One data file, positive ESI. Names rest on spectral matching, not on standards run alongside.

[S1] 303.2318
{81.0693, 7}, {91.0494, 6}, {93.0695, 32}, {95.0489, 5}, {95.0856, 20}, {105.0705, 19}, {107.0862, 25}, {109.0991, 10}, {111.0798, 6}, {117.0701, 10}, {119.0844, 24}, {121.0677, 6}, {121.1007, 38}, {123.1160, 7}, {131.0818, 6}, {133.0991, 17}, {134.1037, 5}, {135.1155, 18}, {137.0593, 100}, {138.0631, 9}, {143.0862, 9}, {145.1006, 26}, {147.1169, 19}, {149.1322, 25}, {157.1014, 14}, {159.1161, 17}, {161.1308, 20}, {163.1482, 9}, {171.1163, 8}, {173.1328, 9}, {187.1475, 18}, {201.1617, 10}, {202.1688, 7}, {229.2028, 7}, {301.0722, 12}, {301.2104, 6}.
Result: The ion is C20H31O2+. RT 5.8 min.
Peak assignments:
201.1617 C15H21+ (loss of C5H10O2)
187.1475 C14H19+ (loss of C6H12O2)
171.1163 C13H15+ (loss of C7H16O2)
163.1482 C12H19+ (loss of C8H12O2)
161.1308 C12H17+ (loss of C8H14O2)
159.1161 C12H15+ (loss of C8H16O2)
149.1322 C11H17+ (loss of C9H14O2)
147.1169 C11H15+ (loss of C9H16O2)
145.1006 C11H13+ (loss of C9H18O2)
137.0593 C8H9O2+ (loss of C12H22)
135.1155 C10H15+ (loss of C10H16O2)
123.1160 C9H15+ (loss of C11H16O2)
121.1007 C9H13+ (loss of C11H18O2)
119.0844 C9H11+ (loss of C11H20O2)
117.0701 C9H9+ (loss of C11H22O2)
111.0798 C7H11O+ (loss of C13H20O)
95.0856 C7H11+
95.0489 C6H7O+
93.0695 C7H9+
81.0693 C6H9+

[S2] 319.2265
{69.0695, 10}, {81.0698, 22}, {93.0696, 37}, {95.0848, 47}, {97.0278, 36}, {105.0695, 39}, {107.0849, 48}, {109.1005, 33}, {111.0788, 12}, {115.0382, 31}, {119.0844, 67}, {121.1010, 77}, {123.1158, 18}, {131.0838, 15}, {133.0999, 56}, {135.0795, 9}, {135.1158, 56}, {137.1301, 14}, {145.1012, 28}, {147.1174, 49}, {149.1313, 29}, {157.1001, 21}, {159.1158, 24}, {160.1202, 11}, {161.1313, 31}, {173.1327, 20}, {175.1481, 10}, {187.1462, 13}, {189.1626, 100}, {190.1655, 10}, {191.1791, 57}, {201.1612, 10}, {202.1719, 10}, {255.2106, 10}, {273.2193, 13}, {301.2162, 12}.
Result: The ion is C20H31O3+. RT 5.9 min.
Peak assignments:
301.2162 C20H29O2+ (loss of H2O)
273.2193 C19H29O+ (loss of CH2O2)
255.2106 C19H27+ (loss of CH2O2 + H2O)
191.1791 C14H23+ (loss of C6H8O3)
189.1626 C14H21+ (loss of C6H10O3)
187.1462 C14H19+ (loss of C6H12O3)
175.1481 C13H19+ (loss of C7H12O3)
161.1313 C12H17+ (loss of C8H14O3)
159.1158 C12H15+ (loss of C8H16O3)
157.1001 C12H13+ (loss of C8H18O3)
149.1313 C11H17+ (loss of C9H14O3)
145.1012 C11H13+ (loss of C9H18O3)
135.1158 C10H15+ (loss of C10H16O3)
135.0795 C9H11O+ (loss of C11H20O2)
133.0999 C10H13+ (loss of C10H18O3)
123.1158 C9H15+ (loss of C11H16O3)
121.1010 C9H13+ (loss of C11H18O3)
119.0844 C9H11+
115.0382 C5H7O3+
109.1005 C8H13+
107.0849 C8H11+
105.0695 C8H9+
97.0278 C5H5O2+
95.0848 C7H11+
93.0696 C7H9+
81.0698 C6H9+
69.0695 C5H9+

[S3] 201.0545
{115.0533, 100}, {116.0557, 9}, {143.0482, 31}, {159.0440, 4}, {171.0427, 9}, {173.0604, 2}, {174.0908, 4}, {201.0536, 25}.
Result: The ion is C12H9O3+. Class: Benzodioxoles. RT 6.1 min.
Peak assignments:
201.0536 C12H9O3+ (precursor)
171.0427 C11H7O2+ (loss of CH2O)
159.0440 C10H7O2+ (loss of C2H2O)
143.0482 C10H7O+ (loss of C2H2O2)
115.0533 C9H7+ (loss of C3H2O3)

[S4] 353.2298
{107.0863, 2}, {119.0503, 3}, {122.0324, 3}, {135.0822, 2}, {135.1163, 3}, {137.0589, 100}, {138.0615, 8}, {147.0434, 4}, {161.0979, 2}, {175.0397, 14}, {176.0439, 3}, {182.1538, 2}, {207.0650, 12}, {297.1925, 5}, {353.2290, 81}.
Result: C18H34NaO5+; most likely C18H34O5 as [M+Na]+. No structure assigned. This ion alone may not settle the call. RT 6.2 min.
Peak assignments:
353.2290 C18H34NaO5+ (precursor)
137.0589 C8H9O2+

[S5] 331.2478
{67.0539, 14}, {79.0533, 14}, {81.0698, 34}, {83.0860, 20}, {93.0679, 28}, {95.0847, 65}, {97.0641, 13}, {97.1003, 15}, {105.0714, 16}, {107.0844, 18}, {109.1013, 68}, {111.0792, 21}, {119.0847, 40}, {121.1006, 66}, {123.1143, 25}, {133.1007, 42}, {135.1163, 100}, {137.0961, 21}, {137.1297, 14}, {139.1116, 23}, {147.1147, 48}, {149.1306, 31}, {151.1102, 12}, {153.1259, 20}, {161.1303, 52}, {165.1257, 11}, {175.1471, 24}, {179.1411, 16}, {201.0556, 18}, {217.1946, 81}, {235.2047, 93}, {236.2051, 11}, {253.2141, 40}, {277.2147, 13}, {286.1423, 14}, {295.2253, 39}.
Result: C18H35O5+; most likely C18H34O5 as [M+H]+. No structure assigned. RT 6.2 min.
Peak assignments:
295.2253 C18H31O3+ (loss of 2 H2O)
277.2147 C18H29O2+ (loss of 3 H2O)
253.2141 C16H29O2+ (loss of C2H6O3)
235.2047 C16H27O+ (loss of C2H8O4)
217.1946 C16H25+ (loss of C2H10O5)
179.1411 C12H19O+ (loss of C6H16O4)
175.1471 C13H19+ (loss of C5H16O5)
165.1257 C11H17O+ (loss of C7H18O4)
153.1259 C10H17O+ (loss of C8H18O4)
151.1102 C10H15O+ (loss of C8H20O4)
139.1116 C9H15O+ (loss of C9H20O4)
137.0961 C9H13O+ (loss of C9H22O4)
135.1163 C10H15+ (loss of C8H20O5)
133.1007 C10H13+ (loss of C8H22O5)
121.1006 C9H13+
119.0847 C9H11+
111.0792 C7H11O+
109.1013 C8H13+
107.0844 C8H11+
97.1003 C7H13+
97.0641 C6H9O+
95.0847 C7H11+
83.0860 C6H11+
81.0698 C6H9+
79.0533 C6H7+
67.0539 C5H7+

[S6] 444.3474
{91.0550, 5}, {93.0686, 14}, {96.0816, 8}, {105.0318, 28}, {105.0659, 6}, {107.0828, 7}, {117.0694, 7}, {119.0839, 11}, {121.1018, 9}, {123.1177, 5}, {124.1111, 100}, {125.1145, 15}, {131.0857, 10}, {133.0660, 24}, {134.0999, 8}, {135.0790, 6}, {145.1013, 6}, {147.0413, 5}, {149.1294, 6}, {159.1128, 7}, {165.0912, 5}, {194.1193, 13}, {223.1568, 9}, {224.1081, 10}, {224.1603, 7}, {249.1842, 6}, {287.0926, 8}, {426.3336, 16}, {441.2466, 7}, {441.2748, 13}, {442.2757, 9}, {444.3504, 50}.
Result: The ion is C28H46NO3+. RT 6.3 min.
Peak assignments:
426.3336 C28H44NO2+ (loss of H2O)
249.1842 C16H25O2+ (loss of C12H21NO)
145.1013 C11H13+
135.0790 C9H11O+
131.0857 C10H11+
124.1111 C8H14N+
119.0839 C9H11+
117.0694 C9H9+
93.0686 C7H9+

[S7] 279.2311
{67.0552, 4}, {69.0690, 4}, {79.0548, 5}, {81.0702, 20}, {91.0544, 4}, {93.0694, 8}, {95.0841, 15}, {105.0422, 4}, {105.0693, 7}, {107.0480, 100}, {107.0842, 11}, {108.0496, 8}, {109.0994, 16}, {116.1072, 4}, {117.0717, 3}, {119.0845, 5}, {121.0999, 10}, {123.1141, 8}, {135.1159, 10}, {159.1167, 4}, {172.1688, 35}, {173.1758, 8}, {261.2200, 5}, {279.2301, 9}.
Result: The ion is C18H31O2+. RT 6.4 min.
Peak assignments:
279.2301 C18H31O2+ (precursor)
261.2200 C18H29O+ (loss of H2O)
135.1159 C10H15+ (loss of C8H16O2)
121.0999 C9H13+ (loss of C9H18O2)
119.0845 C9H11+ (loss of C9H20O2)
107.0842 C8H11+ (loss of C10H20O2)
107.0480 C7H7O+ (loss of C11H24O)
105.0693 C8H9+ (loss of C10H22O2)
95.0841 C7H11+ (loss of C11H20O2)
93.0694 C7H9+ (loss of C11H22O2)
81.0702 C6H9+ (loss of C12H22O2)
79.0548 C6H7+

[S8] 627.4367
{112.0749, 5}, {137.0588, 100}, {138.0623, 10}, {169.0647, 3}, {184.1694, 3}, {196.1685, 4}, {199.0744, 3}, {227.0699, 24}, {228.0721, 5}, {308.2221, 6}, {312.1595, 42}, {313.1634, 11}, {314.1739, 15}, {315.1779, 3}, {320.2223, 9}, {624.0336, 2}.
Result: The ion is C37H59N2O6+. RT 6.5 min.
Peak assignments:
314.1739 C19H24NO3+
312.1595 C19H22NO3+
308.2221 C18H30NO3+
227.0699 C14H11O3+
137.0588 C8H9O2+
112.0749 C6H10NO+

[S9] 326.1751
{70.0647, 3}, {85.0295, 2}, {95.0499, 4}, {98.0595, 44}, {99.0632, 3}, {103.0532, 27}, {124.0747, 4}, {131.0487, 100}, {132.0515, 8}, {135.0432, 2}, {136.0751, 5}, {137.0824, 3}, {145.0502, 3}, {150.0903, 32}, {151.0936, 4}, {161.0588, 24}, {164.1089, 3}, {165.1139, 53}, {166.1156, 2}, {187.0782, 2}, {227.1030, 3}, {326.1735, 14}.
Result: The ion is C20H24NO3+. Class: Benzodioxoles. RT 6.6 min.
Peak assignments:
326.1735 C20H24NO3+ (precursor)
165.1139 C10H15NO+•
161.0588 C10H9O2+ (loss of C10H15NO)
150.0903 C9H12NO+ (loss of C11H12O2)
136.0751 C8H10NO+ (loss of C12H14O2)
131.0487 C9H7O+ (loss of C11H17NO2)
103.0532 C8H7+
98.0595 C5H8NO+

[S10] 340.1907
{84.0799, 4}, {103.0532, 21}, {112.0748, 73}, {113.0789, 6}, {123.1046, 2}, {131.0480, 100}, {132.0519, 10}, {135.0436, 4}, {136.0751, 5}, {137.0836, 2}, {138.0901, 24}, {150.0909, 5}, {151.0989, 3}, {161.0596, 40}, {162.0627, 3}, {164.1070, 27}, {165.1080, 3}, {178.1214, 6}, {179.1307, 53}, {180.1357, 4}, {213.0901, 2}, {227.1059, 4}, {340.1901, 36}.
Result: The ion is C21H26NO3+. Class: Benzodioxoles. RT 7.0 min.
Peak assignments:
340.1901 C21H26NO3+ (precursor)
178.1214 C11H16NO+ (loss of C10H10O2)
164.1070 C10H14NO+ (loss of C11H12O2)
161.0596 C10H9O2+ (loss of C11H17NO)
150.0909 C9H12NO+ (loss of C12H14O2)
138.0901 C8H12NO+
136.0751 C8H10NO+
135.0436 C8H7O2+
131.0480 C9H7O+
112.0748 C6H10NO+
103.0532 C8H7+
84.0799 C5H10N+

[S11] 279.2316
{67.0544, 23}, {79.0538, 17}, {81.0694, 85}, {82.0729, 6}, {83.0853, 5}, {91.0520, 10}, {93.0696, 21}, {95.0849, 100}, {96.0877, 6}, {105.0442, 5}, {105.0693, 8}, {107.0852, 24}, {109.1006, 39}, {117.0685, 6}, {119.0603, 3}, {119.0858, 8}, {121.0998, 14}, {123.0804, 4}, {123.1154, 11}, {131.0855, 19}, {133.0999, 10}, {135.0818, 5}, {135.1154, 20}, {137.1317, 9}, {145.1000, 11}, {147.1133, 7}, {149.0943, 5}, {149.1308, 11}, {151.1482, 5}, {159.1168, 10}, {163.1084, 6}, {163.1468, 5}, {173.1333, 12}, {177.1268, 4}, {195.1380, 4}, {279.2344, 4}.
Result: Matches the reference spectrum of FA 18:3: C18H30O2, ion [M+H]+. (fatty acid). RT 7.1 min.
Peak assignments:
195.1380 C12H19O2+ (loss of C6H12)
177.1268 C12H17O+ (loss of C6H14O)
163.1468 C12H19+ (loss of C6H12O2)
151.1482 C11H19+ (loss of C7H12O2)
149.1308 C11H17+ (loss of C7H14O2)
149.0943 C10H13O+ (loss of C8H18O)
145.1000 C11H13+ (loss of C7H18O2)
137.1317 C10H17+ (loss of C8H14O2)
135.1154 C10H15+ (loss of C8H16O2)
133.0999 C10H13+ (loss of C8H18O2)
131.0855 C10H11+ (loss of C8H20O2)
123.1154 C9H15+ (loss of C9H16O2)
123.0804 C8H11O+ (loss of C10H20O)
121.0998 C9H13+ (loss of C9H18O2)
119.0858 C9H11+ (loss of C9H20O2)
117.0685 C9H9+ (loss of C9H22O2)
109.1006 C8H13+ (loss of C10H18O2)
107.0852 C8H11+ (loss of C10H20O2)
105.0693 C8H9+ (loss of C10H22O2)
95.0849 C7H11+ (loss of C11H20O2)
93.0696 C7H9+ (loss of C11H22O2)
83.0853 C6H11+ (loss of C12H20O2)
81.0694 C6H9+ (loss of C12H22O2)
79.0538 C6H7+
67.0544 C5H7+

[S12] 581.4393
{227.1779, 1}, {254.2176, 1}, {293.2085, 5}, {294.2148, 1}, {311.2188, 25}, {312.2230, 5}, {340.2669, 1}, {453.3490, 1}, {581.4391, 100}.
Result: C32H62NaO7+; most likely C32H62O7 as [M+Na]+. No structure assigned. RT 7.2 min.
Peak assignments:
581.4391 C32H62NaO7+ (precursor)
227.1779 C17H23+

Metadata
Source given for the study: food metagenome
Mass spectrometer: maXis
Sample metadata: material: food; extract: ethanol-water; method: C18 reverse phase, positive ESI, maXis Impact HD
Data set: GFOP - Food - Plate1-26;28
Accession: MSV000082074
